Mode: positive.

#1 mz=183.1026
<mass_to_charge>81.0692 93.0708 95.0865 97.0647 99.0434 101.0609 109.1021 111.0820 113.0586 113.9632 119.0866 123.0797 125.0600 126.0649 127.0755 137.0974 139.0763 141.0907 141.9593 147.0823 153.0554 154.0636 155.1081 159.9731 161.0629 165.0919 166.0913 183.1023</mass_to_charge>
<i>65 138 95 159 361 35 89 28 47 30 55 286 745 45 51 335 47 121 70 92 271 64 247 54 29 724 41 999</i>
C10H15O3+; most likely C10H14O3 as [M+H]+. No structure assigned. (p = 0.86). tR 163 s.
Peak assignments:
m/z 183.1023 C10H15O3+ precursor
m/z 165.0919 C10H13O2+
m/z 155.1081 C9H15O2+
m/z 153.0554 C8H9O3+
m/z 141.0907 C8H13O2+
m/z 139.0763 C8H11O2+
m/z 137.0974 C9H13O+
m/z 127.0755 C7H11O2+
m/z 125.0600 C7H9O2+
m/z 119.0866 C9H11+
m/z 109.1021 C8H13+
m/z 101.0609 C5H9O2+
m/z 99.0434 C5H7O2+
m/z 97.0647 C6H9O+
m/z 95.0865 C7H11+
m/z 93.0708 C7H9+
m/z 81.0692 C6H9+

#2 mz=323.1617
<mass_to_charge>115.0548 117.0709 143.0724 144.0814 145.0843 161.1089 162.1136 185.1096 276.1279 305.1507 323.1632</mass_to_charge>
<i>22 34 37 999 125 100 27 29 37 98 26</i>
C16H23N2O5+; most likely C16H22N2O5 as [M+H]+. No structure assigned. (p = 0.95). tR 156 s.
Peak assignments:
m/z 323.1632 C16H23N2O5+ precursor
m/z 305.1507 C16H21N2O4+
m/z 161.1089 C10H13N2+
m/z 144.0814 C10H10N+
Chance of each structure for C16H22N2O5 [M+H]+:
OCC1OC(O)C(NCCc2c[nH]c3ccccc23)C(O)C1O (in silico) (0.09)
O=CC(NCCc1c[nH]c2ccccc12)C(O)C(O)C(O)CO (in silico) (0.03)
OCC1OC(NCCc2c[nH]c3ccccc23)C(O)C(O)C1O (in silico) (0.03)
not listed (0.85)

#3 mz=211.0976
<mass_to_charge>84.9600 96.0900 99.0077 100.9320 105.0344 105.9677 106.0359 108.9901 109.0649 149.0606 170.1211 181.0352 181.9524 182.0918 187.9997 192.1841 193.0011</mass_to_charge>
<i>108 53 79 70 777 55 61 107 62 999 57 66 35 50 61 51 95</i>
C11H15O4+; most likely C11H14O4 as [M+H]+. No structure assigned. (p = 0.95). tR 139 s.
Peak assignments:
m/z 149.0606 C9H9O2+
m/z 109.0649 C7H9O+
m/z 105.0344 C7H5O+
m/z 99.0077 C4H3O3+
Chance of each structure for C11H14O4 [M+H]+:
2-(2-Hydroxyethoxy)ethyl benzoate, O=C(OCCOCCO)c1ccccc1 (0.44)
2-(methoxymethoxy)ethyl benzoate, COCOCCOC(=O)c1ccccc1 (0.09)
not listed (0.47)

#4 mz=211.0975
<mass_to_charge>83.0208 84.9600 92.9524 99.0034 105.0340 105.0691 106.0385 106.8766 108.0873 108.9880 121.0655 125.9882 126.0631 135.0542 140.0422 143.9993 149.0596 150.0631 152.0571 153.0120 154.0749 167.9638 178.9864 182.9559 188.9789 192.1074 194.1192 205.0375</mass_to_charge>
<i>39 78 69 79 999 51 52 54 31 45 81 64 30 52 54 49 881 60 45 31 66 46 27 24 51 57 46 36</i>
C11H15O4+; most likely C11H14O4 as [M+H]+. No structure assigned. Class: Benzene and substituted derivatives. (p = 0.99). tR 61 s.
Peak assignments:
m/z 149.0596 C9H9O2+
m/z 121.0655 C8H9O+
m/z 105.0340 C7H5O+
Chance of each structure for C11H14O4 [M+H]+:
2-(2-Hydroxyethoxy)ethyl benzoate, O=C(OCCOCCO)c1ccccc1 (0.30)
2-(methoxymethoxy)ethyl benzoate, COCOCCOC(=O)c1ccccc1 (0.30)
not listed (0.40)

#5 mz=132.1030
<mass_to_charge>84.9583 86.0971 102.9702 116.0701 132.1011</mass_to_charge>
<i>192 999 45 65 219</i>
C6H14NO2+; most likely C6H13NO2 as [M+H]+. No structure assigned. Class: Carboxylic acids and derivatives. (p = 0.96). tR 53 s.
Peak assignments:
m/z 132.1011 C6H14NO2+ precursor
m/z 116.0701 C5H10NO2+
m/z 86.0971 C5H12N+
Chance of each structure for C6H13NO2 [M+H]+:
Isoleucine, CCC(C)C(N)C(=O)O (0.30)
Leucine, CC(C)CC(N)C(=O)O (0.04)
not listed (0.66)

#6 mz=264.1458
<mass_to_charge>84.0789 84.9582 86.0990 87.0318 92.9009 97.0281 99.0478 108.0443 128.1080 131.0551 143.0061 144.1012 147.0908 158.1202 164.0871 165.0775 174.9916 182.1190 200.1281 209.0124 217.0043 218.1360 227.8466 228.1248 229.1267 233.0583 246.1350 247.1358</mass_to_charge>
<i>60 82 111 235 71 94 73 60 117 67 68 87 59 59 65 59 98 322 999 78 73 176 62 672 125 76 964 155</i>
C11H22NO6+; most likely C11H21NO6 as [M+H]+. No structure assigned. Class: Carboxylic acids and derivatives. (p = 0.94). tR 39 s.
Peak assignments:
m/z 246.1350 C11H20NO5+
m/z 228.1248 C11H18NO4+
m/z 200.1281 C10H18NO3+
m/z 182.1190 C10H16NO2+
m/z 165.0775 C6H13O5+
m/z 128.1080 C7H14NO+
m/z 108.0443 C6H6NO+
m/z 97.0281 C5H5O2+
Chance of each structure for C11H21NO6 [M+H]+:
CC(C)CC(NCC(=O)C(O)C(O)CO)C(=O)O (0.19)
CC(C)CC(NCC1(O)OCC(O)C1O)C(=O)O (in silico) (0.06)
not listed (0.75)

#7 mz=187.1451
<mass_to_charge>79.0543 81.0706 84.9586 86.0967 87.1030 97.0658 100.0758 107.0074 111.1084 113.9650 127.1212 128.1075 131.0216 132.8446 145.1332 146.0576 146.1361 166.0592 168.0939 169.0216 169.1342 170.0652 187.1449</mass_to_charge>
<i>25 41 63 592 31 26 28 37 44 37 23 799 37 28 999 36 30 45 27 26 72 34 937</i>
[M+H]+ of C9H18N2O2: N-(5-acetamidopentyl)acetamide, CC(=O)NCCCCCNC(C)=O. Class: Carboxylic acids and derivatives. (p = 0.97). tR 155 s.
Peak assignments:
m/z 187.1449 C9H19N2O2+ precursor
m/z 169.1342 C9H17N2O+
m/z 145.1332 C7H17N2O+
m/z 128.1075 C7H14NO+ (*CCCCCNC(C)=O)
m/z 86.0967 C5H12N+
m/z 81.0706 C6H9+
Chance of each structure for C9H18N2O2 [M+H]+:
N-(5-acetamidopentyl)acetamide, CC(=O)NCCCCCNC(C)=O (0.97)
not listed (0.03)

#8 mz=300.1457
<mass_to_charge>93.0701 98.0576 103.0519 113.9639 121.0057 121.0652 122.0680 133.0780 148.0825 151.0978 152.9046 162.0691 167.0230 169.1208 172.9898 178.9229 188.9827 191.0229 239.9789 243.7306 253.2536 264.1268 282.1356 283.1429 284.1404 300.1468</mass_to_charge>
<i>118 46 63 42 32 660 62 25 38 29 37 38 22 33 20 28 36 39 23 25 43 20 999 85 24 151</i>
C14H22NO6+; most likely C14H21NO6 as [M+H]+. No structure assigned. (p = 0.96). tR 42 s.
Peak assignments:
m/z 300.1468 C14H22NO6+ precursor
m/z 282.1356 C14H20NO5+
m/z 121.0652 C8H9O+
m/z 93.0701 C7H9+
Chance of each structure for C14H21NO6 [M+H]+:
Oc1ccc(CCNCC2(O)OCC(O)C(O)C2O)cc1 (in silico) (0.06)
OCC1OC(O)(CNCCc2ccc(O)cc2)C(O)C1O (in silico) (0.05)
not listed (0.89)

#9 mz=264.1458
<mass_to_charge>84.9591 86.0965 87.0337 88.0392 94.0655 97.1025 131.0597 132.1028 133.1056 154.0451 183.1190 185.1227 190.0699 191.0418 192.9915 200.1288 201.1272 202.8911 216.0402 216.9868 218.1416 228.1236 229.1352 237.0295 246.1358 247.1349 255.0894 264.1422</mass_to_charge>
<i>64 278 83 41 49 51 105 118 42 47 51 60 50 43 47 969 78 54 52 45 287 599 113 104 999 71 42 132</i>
C11H22NO6+; most likely C11H21NO6 as [M+H]+. No structure assigned. Class: Carboxylic acids and derivatives. (p = 0.94). tR 38 s.
Peak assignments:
m/z 264.1422 C11H22NO6+ precursor
m/z 246.1358 C11H20NO5+
m/z 228.1236 C11H18NO4+
m/z 200.1288 C10H18NO3+
m/z 132.1028 C6H14NO2+
m/z 97.1025 C7H13+
m/z 94.0655 C6H8N+
m/z 86.0965 C5H12N+
Chance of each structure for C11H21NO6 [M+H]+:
CC(C)CC(NCC(=O)C(O)C(O)CO)C(=O)O (0.19)
CC(C)CC(NCC1(O)OCC(O)C1O)C(=O)O (in silico) (0.11)
CCC(C)C(NCC(=O)C(O)C(O)CO)C(=O)O (0.04)
not listed (0.66)

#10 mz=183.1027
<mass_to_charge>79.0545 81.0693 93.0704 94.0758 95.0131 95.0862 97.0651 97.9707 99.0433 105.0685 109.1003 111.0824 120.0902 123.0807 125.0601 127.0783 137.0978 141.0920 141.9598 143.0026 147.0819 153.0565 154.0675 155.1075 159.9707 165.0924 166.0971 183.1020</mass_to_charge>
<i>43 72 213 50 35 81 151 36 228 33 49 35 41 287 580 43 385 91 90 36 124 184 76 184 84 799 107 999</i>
C10H15O3+; most likely C10H14O3 as [M+H]+. No structure assigned. (p = 0.93). tR 164 s.
Peak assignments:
m/z 183.1020 C10H15O3+ precursor
m/z 165.0924 C10H13O2+
m/z 155.1075 C9H15O2+
m/z 147.0819 C10H11O+
m/z 141.0920 C8H13O2+
m/z 125.0601 C7H9O2+
m/z 123.0807 C8H11O+
m/z 99.0433 C5H7O2+
m/z 97.0651 C6H9O+
m/z 95.0862 C7H11+
m/z 95.0131 C5H3O2+
m/z 93.0704 C7H9+
m/z 81.0693 C6H9+
m/z 79.0545 C6H7+

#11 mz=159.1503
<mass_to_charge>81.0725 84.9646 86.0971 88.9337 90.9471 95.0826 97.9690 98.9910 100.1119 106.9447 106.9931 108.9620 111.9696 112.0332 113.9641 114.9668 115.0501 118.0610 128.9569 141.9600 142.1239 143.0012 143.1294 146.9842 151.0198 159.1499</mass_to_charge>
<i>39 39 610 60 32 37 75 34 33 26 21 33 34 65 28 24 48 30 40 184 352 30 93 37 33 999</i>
C8H19N2O+; most likely C8H18N2O as [M+H]+. No structure assigned. (p = 0.93). tR 37 s.
Peak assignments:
m/z 159.1499 C8H19N2O+ precursor
m/z 142.1239 C8H16NO+
m/z 100.1119 C6H14N+
m/z 86.0971 C5H12N+

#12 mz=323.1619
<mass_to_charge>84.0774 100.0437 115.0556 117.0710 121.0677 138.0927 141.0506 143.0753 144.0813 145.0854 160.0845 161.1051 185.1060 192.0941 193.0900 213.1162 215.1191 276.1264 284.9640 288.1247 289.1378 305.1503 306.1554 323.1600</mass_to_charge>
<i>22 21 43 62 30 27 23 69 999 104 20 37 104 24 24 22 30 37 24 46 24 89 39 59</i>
C16H23N2O5+; most likely C16H22N2O5 as [M+H]+. No structure assigned. (p = 0.93). tR 156 s.
Peak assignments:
m/z 323.1600 C16H23N2O5+ precursor
m/z 305.1503 C16H21N2O4+
m/z 288.1247 C16H18NO4+
m/z 144.0813 C10H10N+
m/z 117.0710 C9H9+
m/z 115.0556 C9H7+
Chance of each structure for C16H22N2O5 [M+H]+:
OCC1OC(O)C(NCCc2c[nH]c3ccccc23)C(O)C1O (in silico) (0.12)
NCCc1cn(C2OC(CO)C(O)C(O)C2O)c2ccccc12 (0.06)
OCC1OC(NCCc2c[nH]c3ccccc23)C(O)C(O)C1O (in silico) (0.04)
not listed (0.78)

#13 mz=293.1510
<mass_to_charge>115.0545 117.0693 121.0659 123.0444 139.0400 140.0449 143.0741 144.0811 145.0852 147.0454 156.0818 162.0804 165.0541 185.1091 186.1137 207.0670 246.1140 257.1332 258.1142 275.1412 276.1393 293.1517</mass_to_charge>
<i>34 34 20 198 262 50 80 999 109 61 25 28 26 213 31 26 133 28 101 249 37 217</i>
C15H21N2O4+; most likely C15H20N2O4 as [M+H]+. No structure assigned. (p = 0.86). tR 161 s.
Peak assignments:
m/z 293.1517 C15H21N2O4+ precursor
m/z 275.1412 C15H19N2O3+
m/z 258.1142 C15H16NO3+
m/z 246.1140 C14H16NO3+
m/z 185.1091 C12H13N2+
m/z 147.0454 C9H7O2+
m/z 144.0811 C10H10N+
m/z 139.0400 C7H7O3+
m/z 123.0444 C7H7O2+

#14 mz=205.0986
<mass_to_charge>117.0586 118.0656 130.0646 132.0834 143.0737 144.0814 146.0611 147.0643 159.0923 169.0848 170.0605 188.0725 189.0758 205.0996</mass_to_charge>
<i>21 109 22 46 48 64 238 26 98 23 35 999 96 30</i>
C11H12N2O2, seen as [M+H]+. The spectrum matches Tryptophan, NC(Cc1c[nH]c2ccccc12)C(=O)O (MSI level 2). Could also be O=C(O)CNCc1c[nH]c2ccccc12. Class: Organoheterocyclic compounds / Indoles and derivatives. tR 151 s.
Peak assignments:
m/z 205.0996 C11H13N2O2+ precursor
m/z 188.0725 C11H10NO2+
m/z 170.0605 C11H8NO+
m/z 159.0923 C10H11N2+
m/z 146.0611 C9H8NO+
m/z 144.0814 C10H10N+
m/z 130.0646 C9H8N+
m/z 118.0656 C8H8N+

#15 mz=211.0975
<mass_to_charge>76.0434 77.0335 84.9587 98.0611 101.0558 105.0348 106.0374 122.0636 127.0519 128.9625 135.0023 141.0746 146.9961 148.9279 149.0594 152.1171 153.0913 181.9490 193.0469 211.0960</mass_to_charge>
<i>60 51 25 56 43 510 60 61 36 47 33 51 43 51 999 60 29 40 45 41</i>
C11H15O4+; most likely C11H14O4 as [M+H]+. No structure assigned. (p = 0.91). tR 73 s.
Peak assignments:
m/z 211.0960 C11H15O4+ precursor
m/z 149.0594 C9H9O2+
m/z 105.0348 C7H5O+
Chance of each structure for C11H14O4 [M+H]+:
2-(2-Hydroxyethoxy)ethyl benzoate, O=C(OCCOCCO)c1ccccc1 (0.44)
2-(methoxymethoxy)ethyl benzoate, COCOCCOC(=O)c1ccccc1 (0.04)
not listed (0.52)

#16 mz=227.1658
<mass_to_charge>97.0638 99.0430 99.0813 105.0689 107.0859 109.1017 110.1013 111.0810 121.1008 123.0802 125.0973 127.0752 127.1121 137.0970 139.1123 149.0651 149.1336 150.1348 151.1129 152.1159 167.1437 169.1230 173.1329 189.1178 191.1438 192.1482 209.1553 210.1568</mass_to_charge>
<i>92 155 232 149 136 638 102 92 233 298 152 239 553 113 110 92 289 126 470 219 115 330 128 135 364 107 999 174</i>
The ion is C13H23O3+. May be an in-source fragment. (p = 1.00). tR 177 s.
Peak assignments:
m/z 209.1553 C13H21O2+
m/z 191.1438 C13H19O+
m/z 173.1329 C13H17+
m/z 169.1230 C10H17O2+
m/z 167.1437 C11H19O+
m/z 151.1129 C10H15O+
m/z 149.1336 C11H17+
m/z 139.1123 C9H15O+
m/z 137.0970 C9H13O+
m/z 127.1121 C8H15O+
m/z 127.0752 C7H11O2+
m/z 125.0973 C8H13O+
m/z 123.0802 C8H11O+
m/z 121.1008 C9H13+
m/z 111.0810 C7H11O+
m/z 109.1017 C8H13+
m/z 107.0859 C8H11+
m/z 99.0813 C6H11O+

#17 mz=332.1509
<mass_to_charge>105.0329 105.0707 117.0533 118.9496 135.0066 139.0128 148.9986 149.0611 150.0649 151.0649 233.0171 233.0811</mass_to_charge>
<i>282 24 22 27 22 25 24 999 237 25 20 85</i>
[M+NH4]+ of C18H18O5: Diethylene glycol dibenzoate, O=C(OCCOCCOC(=O)c1ccccc1)c1ccccc1. Class: Benzene and substituted derivatives. (p = 0.94). tR 75 s.
Peak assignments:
m/z 233.0811 C13H13O4+
m/z 149.0611 C9H9O2+ (*CCOC(=O)c1ccccc1)
m/z 105.0329 C7H5O+ benzoyl
Chance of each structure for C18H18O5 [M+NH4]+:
Diethylene glycol dibenzoate, O=C(OCCOCCOC(=O)c1ccccc1)c1ccccc1 (0.94)
not listed (0.06)

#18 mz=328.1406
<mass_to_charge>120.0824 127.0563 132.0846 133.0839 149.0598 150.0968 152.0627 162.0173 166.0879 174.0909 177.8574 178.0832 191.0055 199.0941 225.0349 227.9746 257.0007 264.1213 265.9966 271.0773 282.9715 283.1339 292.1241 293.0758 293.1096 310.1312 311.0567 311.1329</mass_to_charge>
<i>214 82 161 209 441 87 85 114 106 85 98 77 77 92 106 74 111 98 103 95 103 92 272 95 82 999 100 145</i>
The ion is C15H22NO7+. (p = 0.97). tR 88 s.
Peak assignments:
m/z 310.1312 C15H20NO6+
m/z 174.0909 C11H12NO+
m/z 166.0879 C9H12NO2+
m/z 149.0598 C9H9O2+
m/z 120.0824 C8H10N+

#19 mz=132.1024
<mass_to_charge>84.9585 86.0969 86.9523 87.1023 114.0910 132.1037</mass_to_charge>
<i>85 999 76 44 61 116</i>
C6H14NO2+; most likely C6H13NO2 as [M+H]+. No structure assigned. Class: Carboxylic acids and derivatives. (p = 0.92). tR 128 s.
Peak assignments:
m/z 132.1037 C6H14NO2+ precursor
m/z 114.0910 C6H12NO+
m/z 86.0969 C5H12N+
Chance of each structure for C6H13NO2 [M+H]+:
Leucine, CC(C)CC(N)C(=O)O (0.28)
Isoleucine, CCC(C)C(N)C(=O)O (0.07)
not listed (0.65)

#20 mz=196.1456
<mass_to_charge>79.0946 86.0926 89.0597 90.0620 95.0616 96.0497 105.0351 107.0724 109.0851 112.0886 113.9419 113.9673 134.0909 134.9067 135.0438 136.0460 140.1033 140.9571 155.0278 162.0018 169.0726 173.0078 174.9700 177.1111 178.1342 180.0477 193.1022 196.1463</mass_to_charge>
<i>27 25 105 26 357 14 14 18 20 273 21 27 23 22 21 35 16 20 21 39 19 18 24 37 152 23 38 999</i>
C10H18N3O+; most likely C10H17N3O as [M+H]+. No structure assigned. (p = 0.98). tR 153 s.
Peak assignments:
m/z 196.1463 C10H18N3O+ precursor
m/z 178.1342 C10H16N3+
m/z 95.0616 C5H7N2+
Chance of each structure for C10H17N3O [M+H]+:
N-[2-(1H-imidazol-4-yl)ethyl]-3-methylbutanamide, CC(C)CC(=O)NCCc1c[nH]cn1 (0.08)
N-[2-(1H-imidazol-5-yl)ethyl]pentanamide, CCCCC(=O)NCCc1cnc[nH]1 (in silico) (0.04)
not listed (0.88)

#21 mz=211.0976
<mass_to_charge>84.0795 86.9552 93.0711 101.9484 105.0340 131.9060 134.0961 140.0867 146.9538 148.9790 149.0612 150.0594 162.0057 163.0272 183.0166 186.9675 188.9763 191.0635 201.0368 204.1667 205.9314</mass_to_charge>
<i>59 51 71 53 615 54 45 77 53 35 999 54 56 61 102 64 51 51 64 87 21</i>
C11H15O4+; most likely C11H14O4 as [M+H]+. No structure assigned. Class: Benzene and substituted derivatives. (p = 0.90). tR 41 s.
Peak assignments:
m/z 149.0612 C9H9O2+
m/z 105.0340 C7H5O+
m/z 93.0711 C7H9+
Chance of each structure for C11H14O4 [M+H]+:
2-(2-Hydroxyethoxy)ethyl benzoate, O=C(OCCOCCO)c1ccccc1 (0.44)
2-(methoxymethoxy)ethyl benzoate, COCOCCOC(=O)c1ccccc1 (0.27)
not listed (0.29)

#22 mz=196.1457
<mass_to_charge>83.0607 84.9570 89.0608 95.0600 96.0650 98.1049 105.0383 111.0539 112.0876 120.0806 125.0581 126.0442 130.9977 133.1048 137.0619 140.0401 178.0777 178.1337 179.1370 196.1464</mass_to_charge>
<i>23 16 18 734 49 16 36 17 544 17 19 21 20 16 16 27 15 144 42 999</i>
C10H18N3O+; most likely C10H17N3O as [M+H]+. No structure assigned. Class: Fatty Acyls. (p = 0.97). tR 152 s.
Peak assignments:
m/z 196.1464 C10H18N3O+ precursor
m/z 178.1337 C10H16N3+
m/z 112.0876 C5H10N3+
m/z 95.0600 C5H7N2+

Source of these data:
Organism: Homo sapiens
MS platform: maXis
Study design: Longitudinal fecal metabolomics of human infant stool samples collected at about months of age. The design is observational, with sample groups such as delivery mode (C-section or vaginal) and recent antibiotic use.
Treatment: antibiotic use within <6 months
Material: stool
Clinical group: vaginal birth
Extract: 90% EtOH
Dataset: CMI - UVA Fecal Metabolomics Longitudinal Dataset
